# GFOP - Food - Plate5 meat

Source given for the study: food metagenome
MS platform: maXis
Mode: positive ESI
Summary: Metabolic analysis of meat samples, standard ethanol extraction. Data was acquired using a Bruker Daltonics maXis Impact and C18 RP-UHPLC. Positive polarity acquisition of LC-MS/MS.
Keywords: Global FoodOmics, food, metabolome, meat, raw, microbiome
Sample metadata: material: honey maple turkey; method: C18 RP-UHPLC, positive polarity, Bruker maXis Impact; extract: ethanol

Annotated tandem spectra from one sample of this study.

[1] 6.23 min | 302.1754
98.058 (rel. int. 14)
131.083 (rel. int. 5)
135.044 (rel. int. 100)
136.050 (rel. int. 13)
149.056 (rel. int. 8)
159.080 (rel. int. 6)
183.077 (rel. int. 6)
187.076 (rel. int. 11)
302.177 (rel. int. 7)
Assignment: Composition C18H24NO3+; not identified further.
Annotated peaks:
  135.044: C8H7O2+
  159.080: C11H11O+
  187.076: C12H11O2+
  302.177: C18H24NO3+ (precursor)

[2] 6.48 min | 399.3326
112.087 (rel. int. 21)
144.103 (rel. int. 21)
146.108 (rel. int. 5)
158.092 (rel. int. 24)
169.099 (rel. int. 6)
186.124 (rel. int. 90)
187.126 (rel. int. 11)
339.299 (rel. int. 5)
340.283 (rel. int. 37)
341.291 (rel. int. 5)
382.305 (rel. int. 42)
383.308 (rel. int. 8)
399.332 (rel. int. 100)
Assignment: Ion C21H43N4O3+, likely [M+H]+ of C21H42N4O3; structure open. Likely class: Carboxylic acids and derivatives.
Ranked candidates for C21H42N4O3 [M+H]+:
  CCCCCCCCCCCCC(=O)NC(CCCN=C(N)N)C(=O)OCC (in silico) 19%
  none of these 81%
Annotated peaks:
  112.087: C5H10N3+
  158.092: C6H12N3O2+
  186.124: C8H16N3O2+
  339.299: C20H39N2O2+ (CH4N2O lost)
  341.291: C18H37N4O2+ (C3H6O lost)
  382.305: C21H40N3O3+ (NH3 lost)
  399.332: C21H43N4O3+ (precursor)

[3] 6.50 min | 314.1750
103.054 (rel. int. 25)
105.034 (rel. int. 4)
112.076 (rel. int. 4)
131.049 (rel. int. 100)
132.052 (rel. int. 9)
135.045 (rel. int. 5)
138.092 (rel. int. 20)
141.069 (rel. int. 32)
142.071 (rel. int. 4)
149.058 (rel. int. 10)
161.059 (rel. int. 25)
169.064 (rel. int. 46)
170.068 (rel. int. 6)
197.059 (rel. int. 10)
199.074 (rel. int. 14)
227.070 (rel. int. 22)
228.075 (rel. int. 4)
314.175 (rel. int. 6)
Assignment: Composition C19H24NO3+; not identified further. Likely class: Benzodioxoles.
Annotated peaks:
  103.054: C8H7+
  105.034: C7H5O+
  131.049: C9H7O+
  138.092: C8H12NO+
  141.069: C11H9+
  161.059: C10H9O2+
  169.064: C12H9O+
  197.059: C13H9O2+
  199.074: C13H11O2+
  227.070: C14H11O3+ (C5H13N lost)
  314.175: C19H24NO3+ (precursor)

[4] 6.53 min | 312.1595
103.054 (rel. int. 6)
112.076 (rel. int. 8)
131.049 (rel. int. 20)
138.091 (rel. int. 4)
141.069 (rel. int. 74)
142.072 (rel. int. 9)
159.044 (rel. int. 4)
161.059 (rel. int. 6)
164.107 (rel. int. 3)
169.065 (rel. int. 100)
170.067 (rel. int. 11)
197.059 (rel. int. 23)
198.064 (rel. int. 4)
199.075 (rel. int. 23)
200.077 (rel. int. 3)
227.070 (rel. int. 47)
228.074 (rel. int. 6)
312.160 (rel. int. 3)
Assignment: Composition C19H22NO3+; not identified further. Likely class: Benzodioxoles.
Annotated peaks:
  103.054: C8H7+
  112.076: C6H10NO+
  131.049: C9H7O+
  141.069: C11H9+
  161.059: C10H9O2+
  169.065: C12H9O+
  197.059: C13H9O2+
  199.075: C13H11O2+
  227.070: C14H11O3+ (C5H11N lost)
  312.160: C19H22NO3+ (precursor)

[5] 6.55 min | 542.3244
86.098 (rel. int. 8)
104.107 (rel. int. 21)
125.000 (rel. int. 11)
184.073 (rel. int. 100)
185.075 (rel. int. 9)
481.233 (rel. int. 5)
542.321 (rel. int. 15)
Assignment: Lipid: LPC 20:5 (C28H48NO7P, [M+H]+). The chain is known only by its carbons and double bonds.
Annotated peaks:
  104.107: C5H14NO+
  125.000: C2H6O4P+
  184.073: C5H15NO4P+
  542.321: C28H49NO7P+ (precursor)

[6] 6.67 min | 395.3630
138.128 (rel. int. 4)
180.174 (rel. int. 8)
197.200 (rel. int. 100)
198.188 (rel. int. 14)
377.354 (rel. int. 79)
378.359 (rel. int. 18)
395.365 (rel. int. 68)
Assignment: Tentative composition C24H47N2O2+.
Annotated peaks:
  138.128: C9H16N+
  180.174: C12H22N+
  197.200: C12H25N2+
  377.354: C24H45N2O+ (H2O lost)
  395.365: C24H47N2O2+ (precursor)

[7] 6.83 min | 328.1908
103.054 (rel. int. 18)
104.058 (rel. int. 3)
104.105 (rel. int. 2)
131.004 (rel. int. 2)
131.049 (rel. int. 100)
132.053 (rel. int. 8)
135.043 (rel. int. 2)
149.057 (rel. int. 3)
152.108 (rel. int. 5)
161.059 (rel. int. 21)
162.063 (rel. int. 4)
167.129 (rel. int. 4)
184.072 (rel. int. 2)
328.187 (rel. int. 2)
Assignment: Composition C20H26NO3+; not identified further. Likely class: Benzodioxoles.
Annotated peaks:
  103.054: C8H7+
  131.049: C9H7O+
  161.059: C10H9O2+
  328.187: C20H26NO3+ (precursor)

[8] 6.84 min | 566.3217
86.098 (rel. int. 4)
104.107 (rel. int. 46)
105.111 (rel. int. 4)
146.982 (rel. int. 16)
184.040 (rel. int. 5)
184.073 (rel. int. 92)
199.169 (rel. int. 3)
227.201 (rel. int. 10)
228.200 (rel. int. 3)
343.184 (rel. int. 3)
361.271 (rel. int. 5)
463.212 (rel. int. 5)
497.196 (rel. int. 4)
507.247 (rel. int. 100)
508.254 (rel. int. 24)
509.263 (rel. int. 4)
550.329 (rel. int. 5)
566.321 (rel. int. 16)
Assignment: Composition C28H50NNaO7P+; not identified further. Likely class: Glycerophospholipids.
Annotated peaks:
  104.107: C5H14NO+
  146.982: C2H5NaO4P+
  184.040: C11H6NO2+
  227.201: C14H27O2+
  361.271: C21H38NaO3+
  507.247: C25H41NaO7P+ (C3H9N lost)
  508.254: C25H42NaO7P+•
  509.263: C25H43NaO7P+ (C3H7N lost)

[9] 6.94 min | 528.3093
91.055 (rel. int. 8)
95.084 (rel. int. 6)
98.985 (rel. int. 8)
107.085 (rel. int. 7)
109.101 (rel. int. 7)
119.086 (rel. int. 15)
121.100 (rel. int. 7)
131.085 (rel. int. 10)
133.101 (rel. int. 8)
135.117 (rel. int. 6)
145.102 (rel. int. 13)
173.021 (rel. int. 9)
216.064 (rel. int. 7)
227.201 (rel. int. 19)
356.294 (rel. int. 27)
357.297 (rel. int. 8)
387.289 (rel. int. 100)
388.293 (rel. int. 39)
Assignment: Level 3: LPE 22:5 | C27H46NO7P | [M+H]+. Double-bond position and branching are not determined.
Annotated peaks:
  98.985: H4O4P+
  107.085: C8H11+
  109.101: C8H13+
  119.086: C9H11+
  121.100: C9H13+
  131.085: C10H11+
  133.101: C10H13+
  135.117: C10H15+
  173.021: C3H10O6P+
  216.064: C5H15NO6P+
  227.201: C14H27O2+
  356.294: C24H38NO+
  387.289: C25H39O3+

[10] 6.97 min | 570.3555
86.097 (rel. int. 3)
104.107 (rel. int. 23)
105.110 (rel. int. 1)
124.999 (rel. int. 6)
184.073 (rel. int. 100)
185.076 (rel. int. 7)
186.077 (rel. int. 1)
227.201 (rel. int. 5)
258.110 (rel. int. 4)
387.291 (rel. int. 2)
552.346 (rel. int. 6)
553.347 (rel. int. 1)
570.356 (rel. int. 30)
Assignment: Lipid: LPC 22:5 (C30H52NO7P, [M+H]+).
Annotated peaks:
  104.107: C5H14NO+
  124.999: C2H6O4P+
  184.073: C5H15NO4P+
  227.201: C14H27O2+
  552.346: C30H51NO6P+ (H2O lost)
  570.356: C30H53NO7P+ (precursor)

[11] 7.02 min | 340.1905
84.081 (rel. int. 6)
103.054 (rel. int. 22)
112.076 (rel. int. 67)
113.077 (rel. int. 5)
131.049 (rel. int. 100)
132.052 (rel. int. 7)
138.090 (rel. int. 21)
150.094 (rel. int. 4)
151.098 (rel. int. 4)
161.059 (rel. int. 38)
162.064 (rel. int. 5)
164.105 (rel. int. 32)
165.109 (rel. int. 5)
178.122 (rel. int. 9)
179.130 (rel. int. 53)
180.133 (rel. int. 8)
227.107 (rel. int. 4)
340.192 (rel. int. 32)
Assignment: Composition C21H26NO3+; not identified further. Likely class: Benzodioxoles.
Annotated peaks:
  84.081: C5H10N+
  103.054: C8H7+
  112.076: C6H10NO+
  131.049: C9H7O+
  138.090: C8H12NO+
  161.059: C10H9O2+
  178.122: C11H16NO+
  179.130: C11H17NO+•
  227.107: C15H15O2+
  340.192: C21H26NO3+ (precursor)

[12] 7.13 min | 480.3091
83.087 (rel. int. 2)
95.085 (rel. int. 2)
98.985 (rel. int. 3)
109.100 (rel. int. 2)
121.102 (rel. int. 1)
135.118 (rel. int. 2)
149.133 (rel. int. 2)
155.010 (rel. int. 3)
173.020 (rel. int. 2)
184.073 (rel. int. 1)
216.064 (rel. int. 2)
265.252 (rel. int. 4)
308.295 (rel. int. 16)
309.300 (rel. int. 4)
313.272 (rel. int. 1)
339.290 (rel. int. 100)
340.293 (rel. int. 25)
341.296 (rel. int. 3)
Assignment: lysophosphatidylethanolamine; LPE 18:1; C23H46NO7P; [M+H]+.
Annotated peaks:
  308.295: C20H38NO+
  339.290: C21H39O3+

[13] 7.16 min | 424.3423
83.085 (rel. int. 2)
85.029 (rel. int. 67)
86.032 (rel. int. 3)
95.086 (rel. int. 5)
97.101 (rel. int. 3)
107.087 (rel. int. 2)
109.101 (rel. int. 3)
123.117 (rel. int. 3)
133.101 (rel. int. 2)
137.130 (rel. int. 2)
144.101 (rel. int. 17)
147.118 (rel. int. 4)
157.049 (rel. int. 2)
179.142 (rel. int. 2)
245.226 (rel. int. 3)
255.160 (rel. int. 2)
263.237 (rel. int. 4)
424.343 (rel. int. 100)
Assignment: [M]+ of CAR 18:2, C25H46NO4.
Annotated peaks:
  85.029: C4H5O2+
  95.086: C7H11+
  97.101: C7H13+
  109.101: C8H13+
  144.101: C7H14NO2+
  263.237: C18H31O+
  424.343: C25H46NO4+ (precursor)

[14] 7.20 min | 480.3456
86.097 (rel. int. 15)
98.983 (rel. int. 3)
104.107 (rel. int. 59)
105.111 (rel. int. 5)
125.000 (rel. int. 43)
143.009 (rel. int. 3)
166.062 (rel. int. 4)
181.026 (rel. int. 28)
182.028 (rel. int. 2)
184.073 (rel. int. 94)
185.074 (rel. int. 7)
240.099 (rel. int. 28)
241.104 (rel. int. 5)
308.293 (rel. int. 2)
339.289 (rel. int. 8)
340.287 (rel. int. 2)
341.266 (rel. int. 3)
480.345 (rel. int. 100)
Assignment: Ion C24H51NO6P+, likely [M+H]+ of C24H50NO6P; structure open. Likely class: Glycerophospholipids.
Annotated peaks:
  86.097: C5H12N+
  104.107: C5H14NO+
  125.000: C2H6O4P+
  166.062: C5H13NO3P+
  181.026: C5H10O5P+
  184.073: C5H15NO4P+
  240.099: C8H19NO5P+
  339.289: C21H39O3+
  480.345: C24H51NO6P+ (precursor)

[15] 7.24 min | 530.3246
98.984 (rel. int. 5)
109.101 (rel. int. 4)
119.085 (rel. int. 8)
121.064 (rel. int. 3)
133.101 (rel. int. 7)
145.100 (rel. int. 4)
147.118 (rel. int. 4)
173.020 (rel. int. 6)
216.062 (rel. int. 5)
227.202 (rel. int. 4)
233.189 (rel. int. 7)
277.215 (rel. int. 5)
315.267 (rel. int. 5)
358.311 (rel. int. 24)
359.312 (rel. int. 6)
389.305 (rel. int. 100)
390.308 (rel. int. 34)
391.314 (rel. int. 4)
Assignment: Fragments are those of a lysophosphatidylethanolamine. Mass fits LPE 22:4, C27H48NO7P, as [M+H]+. The chain is known only by its carbons and double bonds.
Annotated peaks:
  98.984: H4O4P+
  119.085: C9H11+
  133.101: C10H13+
  145.100: C11H13+
  173.020: C3H10O6P+
  216.062: C5H15NO6P+
  233.189: C16H25O+
  277.215: C18H29O2+
  315.267: C22H35O+
  358.311: C24H40NO+
  389.305: C25H41O3+

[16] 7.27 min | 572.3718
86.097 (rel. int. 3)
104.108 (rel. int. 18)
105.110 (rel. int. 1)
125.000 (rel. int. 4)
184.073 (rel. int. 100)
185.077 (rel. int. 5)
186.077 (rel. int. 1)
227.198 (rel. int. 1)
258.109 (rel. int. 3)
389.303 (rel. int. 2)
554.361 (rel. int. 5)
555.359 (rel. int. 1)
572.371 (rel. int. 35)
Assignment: lysophosphatidylcholine; LPC 22:4; C30H54NO7P; [M+H]+.
Annotated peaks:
  104.108: C5H14NO+
  125.000: C2H6O4P+
  184.073: C5H15NO4P+
  554.361: C30H53NO6P+ (H2O lost)
  572.371: C30H55NO7P+ (precursor)

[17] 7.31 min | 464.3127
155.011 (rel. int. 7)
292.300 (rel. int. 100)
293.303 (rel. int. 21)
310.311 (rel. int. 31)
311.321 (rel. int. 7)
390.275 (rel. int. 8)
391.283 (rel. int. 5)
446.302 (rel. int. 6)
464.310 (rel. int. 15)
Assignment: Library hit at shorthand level: LPE O-18:2 | C23H46NO6P | [M+H]+. The chain is known only by its carbons and double bonds. Belongs to ether lysophosphatidylethanolamine.
Annotated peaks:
  155.011: C3H8O5P+
  292.300: C20H38N+
  310.311: C20H40NO+
  390.275: C20H41NO4P+ (C3H6O2 lost)
  446.302: C23H45NO5P+ (H2O lost)
  464.310: C23H47NO6P+ (precursor)

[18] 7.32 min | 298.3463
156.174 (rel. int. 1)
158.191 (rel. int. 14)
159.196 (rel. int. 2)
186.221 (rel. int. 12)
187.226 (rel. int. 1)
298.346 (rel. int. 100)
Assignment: Composition C20H44N+; not identified further. Likely class: Organonitrogen compounds.
Annotated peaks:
  156.174: C10H22N+
  158.191: C10H24N+
  186.221: C12H28N+
  298.346: C20H44N+ (precursor)

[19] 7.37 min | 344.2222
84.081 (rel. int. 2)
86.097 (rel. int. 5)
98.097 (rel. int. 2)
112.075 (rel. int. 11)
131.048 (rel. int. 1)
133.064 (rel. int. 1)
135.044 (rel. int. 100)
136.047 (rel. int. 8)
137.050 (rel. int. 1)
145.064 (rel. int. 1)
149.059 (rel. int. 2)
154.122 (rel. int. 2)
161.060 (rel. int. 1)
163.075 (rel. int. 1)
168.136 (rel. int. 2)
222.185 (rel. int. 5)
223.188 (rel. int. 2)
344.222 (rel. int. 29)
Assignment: [M+H]+, C21H29NO3, C1Oc2ccc(C=CCCCCCCC(=O)N3CCCCC3)cc2O1, Piperolein B [level 2]. Compound class: Organoheterocyclic compounds / Benzodioxoles.
Annotated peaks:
  84.081: C5H10N+ tetrahydropyridinium (piperidine type)
  86.097: C5H12N+ (*N1CCCCC1)
  98.097: C6H12N+
  112.075: C6H10NO+ (*C(=O)N1CCCCC1)
  131.048: C9H7O+
  133.064: C9H9O+
  135.044: C8H7O2+
  145.064: C10H9O+
  154.122: C9H16NO+ (*CCCC(=O)N1CCCCC1)
  222.185: C14H24NO+ (*C=CCCCCCCC(=O)N1CCCCC1)
  344.222: C21H30NO3+ (precursor)

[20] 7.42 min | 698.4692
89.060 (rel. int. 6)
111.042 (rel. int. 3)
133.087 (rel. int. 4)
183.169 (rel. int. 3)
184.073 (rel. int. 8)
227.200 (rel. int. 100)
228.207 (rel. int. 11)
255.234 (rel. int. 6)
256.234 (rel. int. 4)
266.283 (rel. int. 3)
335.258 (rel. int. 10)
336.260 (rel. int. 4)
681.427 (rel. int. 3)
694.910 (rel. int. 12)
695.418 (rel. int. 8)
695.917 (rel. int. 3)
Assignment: Ion C34H68NO13+, likely [M+NH4]+ of C34H64O13; structure open.
Ranked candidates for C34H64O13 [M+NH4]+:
  CCCCCCCCCCCC(=O)OCCOCCOCCOCCOCCOCCOCCOCCOC(=O)CCCCC(=O)O 10%
  none of these 90%
Annotated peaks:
  89.060: C4H9O2+
  133.087: C6H13O3+
  227.200: C14H27O2+
  335.258: C21H35O3+
